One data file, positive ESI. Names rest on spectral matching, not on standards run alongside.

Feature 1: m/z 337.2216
103.0757 100 C5H11O2+
87.0446 41 C4H7O2+
89.0602 22 C4H9O2+
85.0653 19 C5H9O+
129.0910 14 C7H13O2+
147.1014 13 C7H15O3+
133.0860 9 C6H13O3+
104.0790 6
117.0912 3
173.1168 3
88.0479 2
Interpretation: C16H33O7+; most likely C16H32O7 as [M+H]+. No structure assigned. Likely class: Organooxygen compounds. RT = 3.2 min.
Possible structures for C16H32O7 [M+H]+ (probability): C=CCOCCOCCOCCOCCOCCOCCOC (45%); not listed (55%)

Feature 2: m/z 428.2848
89.0602 100 C4H9O2+
133.0859 68 C6H13O3+
177.1120 25 C8H17O4+
87.0445 21 C4H7O2+
149.0708 8
131.0703 8 C6H11O3+
428.2849 8 precursor
371.2270 7 C16H35O9+ loss of C3H7N
175.0964 6 C8H15O4+
134.0893 6
411.2585 5 C19H39O9+ loss of NH3
90.0634 5
353.2166 4
107.0705 3
Interpretation: C19H42NO9+; most likely C19H38O9 as [M+NH4]+. No structure assigned. RT = 3.2 min

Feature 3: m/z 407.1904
173.0807 100 C8H13O4+
155.0701 92
217.1068 49 C10H17O5+
389.1799 40 C18H29O9+ loss of H2O
111.0443 27 C6H7O2+
261.1328 16 C12H21O6+
174.0840 11
390.1833 10
156.0735 9
101.0600 7 C5H9O2+
83.0496 7 C5H7O+
129.0546 7 C6H9O3+
218.1101 7
345.1536 5 C16H25O8+ loss of C2H6O2
Interpretation: C18H31O10+; most likely C18H30O10 as [M+H]+. No structure assigned. RT = 3.2 min

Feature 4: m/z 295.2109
103.0756 100 C5H11O2+
89.0602 75 C4H9O2+
87.0809 25 C5H11O+
131.1066 23 C7H15O2+
147.1014 15 C7H15O3+
149.0708 13
133.0859 10 C6H13O3+
104.0790 6
123.0918 6
90.0634 4
107.0704 3
117.0911 3
175.1326 3
177.1121 2
Interpretation: C14H31O6+; most likely C14H30O6 as [M+H]+. No structure assigned. RT = 3.2 min.
Possible structures for C14H30O6 [M+H]+ (probability): CCCOCCOCCOCCOCCOCCOC (21%); COCCOCCOCCOCCOCCOC(C)C (6%); not listed (73%)

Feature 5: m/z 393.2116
155.0701 100
173.0807 58 C8H13O4+
217.1068 26 C10H17O5+
111.0443 23 C6H7O2+
261.1329 22 C12H21O6+
89.0602 13 C4H9O2+
156.0735 11
83.0496 8 C5H7O+
305.1592 7 C14H25O7+ loss of C4H8O2
174.0842 6
127.0754 5 C7H11O2+
137.0596 5 C8H9O2+
393.2114 5 precursor
129.0547 5 C6H9O3+
Interpretation: C18H33O9+; most likely C18H32O9 as [M+H]+. No structure assigned. RT = 3.2 min

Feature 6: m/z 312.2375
103.0757 100 C5H11O2+
89.0602 54 C4H9O2+
131.1066 42 C7H15O2+
147.1014 35 C7H15O3+
87.0809 24 C5H11O+
295.2110 17 C14H31O6+ loss of NH3
175.1327 14
133.0859 12 C6H13O3+
253.1642 11 C11H25O6+ loss of C3H9N
312.2376 9 precursor
104.0789 6
132.1100 4
148.1047 4
177.1118 3
Interpretation: C14H34NO6+; most likely C14H30O6 as [M+NH4]+. No structure assigned. RT = 3.2 min.
Possible structures for C14H30O6 [M+NH4]+ (probability): CCCOCCOCCOCCOCCOCCOC (26%); COCCOCCOCCOCCOCCOC(C)C (6%); not listed (68%)

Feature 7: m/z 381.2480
103.0757 100 C5H11O2+
87.0445 44 C4H7O2+
89.0602 26 C4H9O2+
85.0653 21 C5H9O+
147.1015 19 C7H15O3+
129.0910 18 C7H13O2+
133.0859 10 C6H13O3+
104.0789 6
117.0912 5 C6H13O2+
173.1171 5 C9H17O3+
88.0479 2
130.0943 2
Interpretation: C18H37O8+; most likely C18H36O8 as [M+H]+. No structure assigned. Likely class: Organooxygen compounds. RT = 3.3 min.
Possible structures for C18H36O8 [M+H]+ (probability): C=CCOCCOCCOCCOCCOCCOCCOCCOC (43%); C=C(C)OCCOCCOCCOCCOCCOCCOCCOC (in silico) (3%); not listed (54%)

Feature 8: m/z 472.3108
89.0602 100 C4H9O2+
133.0859 64 C6H13O3+
87.0445 26 C4H7O2+
177.1119 19 C8H17O4+
131.0703 7 C6H11O3+
472.3112 6 precursor
103.0756 6 C5H11O2+
175.0964 6 C8H15O4+
134.0892 5
90.0634 5
455.2849 4 C21H43O10+ loss of NH3
415.2532 4
221.1383 3
107.0706 2
Interpretation: C21H46NO10+; most likely C21H42O10 as [M+NH4]+. No structure assigned. RT = 3.3 min.
Possible structures for C21H42O10 [M+NH4]+ (probability): C=C(C)OCCOCCOCCOCCOCCOCCOCCOCCOCCO (in silico) (8%); CC1(C)OCCOCCOCCOCCOCCOCCOCCOCCOCCO1 (in silico) (4%); not listed (88%)

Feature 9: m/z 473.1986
473.1987 100 precursor
89.0601 2 C4H9O2+
345.1510 2
133.0858 1 C6H13O3+
Interpretation: C20H34NaO11+; most likely C20H34O11 as [M+Na]+. No structure assigned. Another ion of the same compound would help confirm this. RT = 3.3 min

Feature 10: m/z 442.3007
103.0757 100 C5H11O2+
87.0445 53 C4H7O2+
89.0602 28 C4H9O2+
85.0653 25 C5H9O+
147.1014 25 C7H15O3+
129.0910 24 C7H13O2+
133.0859 13 C6H13O3+
442.3004 10 precursor
173.1172 7 C9H17O3+
104.0790 7
117.0912 7 C6H13O2+
177.1119 3
88.0478 2
148.1044 2
Interpretation: C20H44NO9+; most likely C20H40O9 as [M+NH4]+. No structure assigned. Likely class: Organooxygen compounds. RT = 3.3 min.
Possible structures for C20H40O9 [M+NH4]+ (probability): C=CCOCCOCCOCCOCCOCCOCCOCCOCCOC (44%); COCCOCCOCCOCCOCCOCCOCCC(=O)OC(C)(C)C (4%); C=C(C)OCCOCCOCCOCCOCCOCCOCCOCCOC (in silico) (3%); not listed (49%)

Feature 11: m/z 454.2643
155.0700 100
173.0806 68 C8H13O4+
217.1067 32 C10H17O5+
261.1328 26 C12H21O6+
111.0442 21 C6H7O2+
89.0601 19 C4H9O2+
437.2375 12 C20H37O10+ loss of NH3
156.0735 12
305.1588 9 C14H25O7+
133.0858 9 C6H13O3+
174.0840 8
454.2639 7 precursor
137.0595 6 C8H9O2+
83.0496 6 C5H7O+
Interpretation: C20H40NO10+; most likely C20H36O10 as [M+NH4]+. No structure assigned. Likely class: Carboxylic acids and derivatives. RT = 3.3 min.
Possible structures for C20H36O10 [M+NH4]+ (probability): O=C1CCCCC(=O)OCCOCCOCCOCCOCCOCCOCCO1 (in silico) (15%); not listed (85%)

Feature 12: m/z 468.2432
217.1068 100 C10H17O5+
173.0807 79 C8H13O4+
155.0701 67
433.2063 35 C20H33O10+ loss of H2O + NH3
111.0442 24 C6H7O2+
218.1100 13
261.1328 12 C12H21O6+
434.2097 9
389.1802 8 C18H29O9+ loss of C2H9NO2
174.0840 8
156.0735 6
129.0545 6 C6H9O3+
199.0962 6 C10H15O4+
345.1538 4
Interpretation: C20H38NO11+; most likely C20H34O11 as [M+NH4]+. No structure assigned. RT = 3.3 min.
Possible structures for C20H34O11 [M+NH4]+ (probability): O=C(O)CCCCC(=O)OCCOCCOCCOCCOC(=O)CCCCC(=O)O (7%); O=C(CCCCC(=O)OCCOCCOC(=O)CCCCC(=O)OCCO)OCCO (in silico) (5%); not listed (88%)

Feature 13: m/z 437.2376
155.0701 100
173.0807 69 C8H13O4+
217.1067 32 C10H17O5+
261.1328 28 C12H21O6+
89.0601 21 C4H9O2+
111.0442 20 C6H7O2+
156.0734 10
133.0858 9 C6H13O3+
305.1588 9 C14H25O7+
174.0839 8
83.0496 7 C5H7O+
137.0595 6 C8H9O2+
129.0546 5 C6H9O3+
262.1364 5
Interpretation: C20H37O10+; most likely C20H36O10 as [M+H]+. No structure assigned. RT = 3.3 min.
Possible structures for C20H36O10 [M+H]+ (probability): O=C1CCCCC(=O)OCCOCCOCCOCCOCCOCCOCCO1 (in silico) (14%); not listed (86%)

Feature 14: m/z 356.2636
103.0757 100 C5H11O2+
89.0602 58 C4H9O2+
131.1066 42 C7H15O2+
147.1014 36 C7H15O3+
87.0809 25 C5H11O+
356.2637 17 precursor
175.1327 17 C9H19O3+
133.0859 12 C6H13O3+
339.2372 11 C16H35O7+ loss of NH3
297.1902 8 C13H29O7+ loss of C3H9N
104.0790 6
117.0911 4 C6H13O2+
177.1119 4 C8H17O4+
132.1100 4
Interpretation: C16H38NO7+; most likely C16H34O7 as [M+NH4]+. No structure assigned. RT = 3.3 min.
Possible structures for C16H34O7 [M+NH4]+ (probability): CCCOCCOCCOCCOCCOCCOCCOC (26%); COCCOCCOCCOCCOCCOCCOC(C)C (12%); not listed (62%)

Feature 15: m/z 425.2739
103.0757 100 C5H11O2+
87.0446 46 C4H7O2+
89.0602 25 C4H9O2+
85.0653 22 C5H9O+
129.0910 20 C7H13O2+
147.1015 19 C7H15O3+
133.0859 12 C6H13O3+
117.0912 6 C6H13O2+
104.0790 6
173.1171 5 C9H17O3+
88.0478 2
Interpretation: C20H41O9+; most likely C20H40O9 as [M+H]+. No structure assigned. Likely class: Organooxygen compounds. RT = 3.4 min.
Possible structures for C20H40O9 [M+H]+ (probability): C=CCOCCOCCOCCOCCOCCOCCOCCOCCOC (47%); C=C(C)OCCOCCOCCOCCOCCOCCOCCOCCOC (in silico) (3%); not listed (50%)

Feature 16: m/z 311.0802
311.0802 100 precursor
156.0765 78 C6H10N3O2+
156.0111 57 C6H6NO2S+
108.0446 28 C6H6NO+
245.1028 18 C12H13N4O2+ loss of H2O2S
92.0498 12 C6H6N+
218.0226 11 C6H8N3O4S+ loss of C6H7N
157.0804 5
236.0331 5
157.0147 5
155.0687 5
230.0793 3
246.1060 3
154.0609 3 C6H8N3O2+
Interpretation: [M+H]+, C12H14N4O4S, COc1cc(NS(=O)(=O)c2ccc(N)cc2)nc(OC)n1, Sulfadimethoxine [level 2] The isomer Sulfadoxine (COc1ncnc(NS(=O)(=O)c2ccc(N)cc2)c1OC) fits about as well. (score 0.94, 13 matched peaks). RT = 3.4 min

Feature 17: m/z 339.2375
103.0757 100 C5H11O2+
89.0602 77 C4H9O2+
131.1066 25 C7H15O2+
87.0809 25 C5H11O+
147.1015 18 C7H15O3+
133.0859 10 C6H13O3+
104.0789 5
117.0911 4 C6H13O2+
175.1327 4
90.0634 4
177.1118 3
87.0445 2
132.1099 2
Interpretation: C16H35O7+; most likely C16H34O7 as [M+H]+. No structure assigned. Likely class: Organooxygen compounds. RT = 3.4 min.
Possible structures for C16H34O7 [M+H]+ (probability): CCCOCCOCCOCCOCCOCCOCCOC (30%); COCCOCCOCCOCCOCCOCCOC(C)C (11%); not listed (59%)

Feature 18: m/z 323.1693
217.1068 100 C10H17O5+
173.0807 55 C8H13O4+
155.0701 43
111.0442 26 C6H7O2+
218.1101 13
199.0962 7
261.1329 7 C12H21O6+ loss of C2H6O2
129.0546 7 C6H9O3+
174.0840 6
101.0600 5 C5H9O2+
156.0734 4
89.0601 4 C4H9O2+
103.0756 3
83.0496 3
Interpretation: Composition C14H27O8+; not identified further. RT = 3.4 min

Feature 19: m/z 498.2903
155.0701 100
173.0807 66 C8H13O4+
261.1329 44 C12H21O6+
217.1068 35 C10H17O5+
481.2639 30 C22H41O11+ loss of NH3
89.0602 26 C4H9O2+
498.2902 26 precursor
305.1590 22 C14H25O7+
111.0443 21 C6H7O2+
133.0859 16 C6H13O3+
349.1851 10 C16H29O8+
156.0734 10
482.2670 10
262.1363 7
Interpretation: C22H44NO11+; most likely C22H40O11 as [M+NH4]+. No structure assigned. Likely class: Carboxylic acids and derivatives. RT = 3.4 min

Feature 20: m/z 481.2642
155.0701 100
173.0807 57 C8H13O4+
217.1068 25 C10H17O5+
89.0602 25 C4H9O2+
261.1329 23 C12H21O6+
111.0443 23 C6H7O2+
133.0859 10 C6H13O3+
156.0735 10
83.0497 8 C5H7O+
305.1590 7 C14H25O7+
137.0596 7 C8H9O2+
174.0841 6
129.0547 5 C6H9O3+
127.0754 5 C7H11O2+
Interpretation: C22H41O11+; most likely C22H40O11 as [M+H]+. No structure assigned. RT = 3.4 min.
Possible structures (probability): O=C1CCCCC(=O)OCCOCCOCCOCCOCCOCCOCCOCCO1 as [M+H]+ (in silico) (9%); O=C(CCCCC(=O)OCCOCCOCCOCCO)OCCOCCOCCOCCO as [M+H-H2O]+ (4%); not listed (87%)

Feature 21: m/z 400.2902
103.0757 100 C5H11O2+
89.0602 65 C4H9O2+
131.1066 36 C7H15O2+
147.1015 30 C7H15O3+
87.0809 25 C5H11O+
400.2901 12 precursor
133.0859 12 C6H13O3+
175.1327 11 C9H19O3+
117.0911 6 C6H13O2+
104.0789 6
383.2633 5 C18H39O8+ loss of NH3
177.1121 4
132.1100 3
90.0635 3
Interpretation: C18H42NO8+; most likely C18H38O8 as [M+NH4]+. No structure assigned. RT = 3.4 min.
Possible structures for C18H38O8 [M+NH4]+ (probability): CCCOCCOCCOCCOCCOCCOCCOCCOC (30%); COCCOCCOCCOCCOCCOCCOCCOC(C)C (9%); not listed (61%)

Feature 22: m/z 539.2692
155.0701 100
217.1068 79 C10H17O5+
173.0807 51 C8H13O4+
433.2063 34 C20H33O10+
111.0443 24 C6H7O2+
261.1328 22 C12H21O6+
218.1101 10
156.0735 10
434.2096 10
389.1801 7 C18H29O9+
129.0546 7 C6H9O3+
199.0962 6 C10H15O4+
83.0496 6 C5H7O+
174.0840 5
Interpretation: C24H43O13+; most likely C24H42O13 as [M+H]+. No structure assigned. RT = 3.5 min.
Possible structures for C24H42O13 [M+H]+ (probability): O=C(CCCCC(=O)OCCOCCOC(=O)CCCCC(=O)OCCOCCO)OCCOCCO (in silico) (13%); not listed (87%)

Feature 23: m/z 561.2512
561.2512 100 precursor
103.0756 2 C5H11O2+
89.0601 1 C4H9O2+
473.1975 1
133.0874 1
147.1015 1 C7H15O3+
Interpretation: C24H42NaO13+; most likely C24H42O13 as [M+Na]+. No structure assigned. Likely class: Carboxylic acids and derivatives. Another ion of the same compound would help confirm this. RT = 3.5 min

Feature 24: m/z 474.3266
103.0757 100 C5H11O2+
147.1014 38 C7H15O3+
89.0602 15 C4H9O2+
133.0859 10 C6H13O3+
104.0789 6
149.0709 5
117.0913 4 C6H13O2+
148.1048 4
219.0763 4
167.1177 3
385.2421 3
474.3244 3 precursor
193.0967 3
123.0918 3
Interpretation: C21H48NO10+; most likely C21H44O10 as [M+NH4]+. No structure assigned. RT = 3.5 min

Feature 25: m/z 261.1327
155.0701 100
261.1329 30 precursor
173.0807 27 C8H13O4+ loss of C4H8O2
111.0443 14 C6H7O2+
156.0735 10
83.0497 9 C5H7O+
217.1068 7 C10H17O5+ loss of C2H4O
127.0754 7 C7H11O2+
129.0546 6 C6H9O3+
89.0602 5 C4H9O2+
113.0599 3
174.0842 3
101.0600 3
Interpretation: Composition C12H21O6+; not identified further. Possibly formed in the source. RT = 3.5 min

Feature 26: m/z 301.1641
149.0960 100 C10H13O+
301.1640 85 precursor
173.0807 76 C8H13O4+
111.0443 71 C6H7O2+
155.0701 45
283.1534 33 C15H23O5+ loss of H2O
121.1013 21 C9H13+
177.0908 20
195.1013 18 C11H15O3+
89.0237 18 C3H5O3+
239.1274 18 C13H19O4+ loss of C2H6O2
129.0546 15 C6H9O3+
151.1117 14 C10H15O+
150.0994 13
Interpretation: Best ion formula, uncertain: C15H25O6+. RT = 3.5 min

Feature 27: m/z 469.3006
103.0757 100 C5H11O2+
87.0445 46 C4H7O2+
89.0602 26 C4H9O2+
147.1015 25 C7H15O3+
129.0910 23 C7H13O2+
85.0653 21 C5H9O+
133.0859 14 C6H13O3+
117.0912 8 C6H13O2+
173.1170 6 C9H17O3+
104.0791 6
217.1065 3
155.0701 3
173.0813 2
88.0480 2
Interpretation: Composition C22H45O10+; not identified further. Likely class: Organooxygen compounds. RT = 3.5 min

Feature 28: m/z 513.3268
103.0757 100 C5H11O2+
87.0445 54 C4H7O2+
89.0602 31 C4H9O2+
85.0653 27 C5H9O+
129.0910 22 C7H13O2+
147.1015 21 C7H15O3+
133.0859 14 C6H13O3+
117.0911 9 C6H13O2+
173.1172 7 C9H17O3+
104.0791 6
177.1119 3
88.0479 3
130.0941 2
Interpretation: Composition C24H49O11+; not identified further. RT = 3.5 min

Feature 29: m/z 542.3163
155.0701 100
173.0807 72 C8H13O4+
261.1328 45 C12H21O6+
217.1068 40 C10H17O5+
89.0601 34 C4H9O2+
525.2900 21 C24H45O12+ loss of NH3
305.1589 20 C14H25O7+
542.3162 20 precursor
111.0442 19 C6H7O2+
133.0858 19 C6H13O3+
349.1849 11 C16H29O8+
156.0735 10
137.0596 9 C8H9O2+
262.1363 7
Interpretation: C24H48NO12+; most likely C24H44O12 as [M+NH4]+. No structure assigned. RT = 3.5 min

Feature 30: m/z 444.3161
103.0756 100 C5H11O2+
89.0602 65 C4H9O2+
131.1066 42 C7H15O2+
147.1014 35 C7H15O3+
87.0809 26 C5H11O+
444.3161 18 precursor
175.1327 15 C9H19O3+
133.0858 13 C6H13O3+
117.0911 8 C6H13O2+
104.0790 6
427.2903 5 C20H43O9+ loss of NH3
177.1118 4 C8H17O4+
132.1099 4
148.1048 4
Interpretation: C20H46NO9+; most likely C20H42O9 as [M+NH4]+. No structure assigned. RT = 3.5 min.
Possible structures for C20H42O9 [M+NH4]+ (probability): CCCOCCOCCOCCOCCOCCOCCOCCOCCOC (35%); COCCOCCOCCOCCOCCOCCOCCOCCOC(C)C (8%); not listed (57%)

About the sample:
Source: Homo sapiens
MS platform: Q Exactive
Study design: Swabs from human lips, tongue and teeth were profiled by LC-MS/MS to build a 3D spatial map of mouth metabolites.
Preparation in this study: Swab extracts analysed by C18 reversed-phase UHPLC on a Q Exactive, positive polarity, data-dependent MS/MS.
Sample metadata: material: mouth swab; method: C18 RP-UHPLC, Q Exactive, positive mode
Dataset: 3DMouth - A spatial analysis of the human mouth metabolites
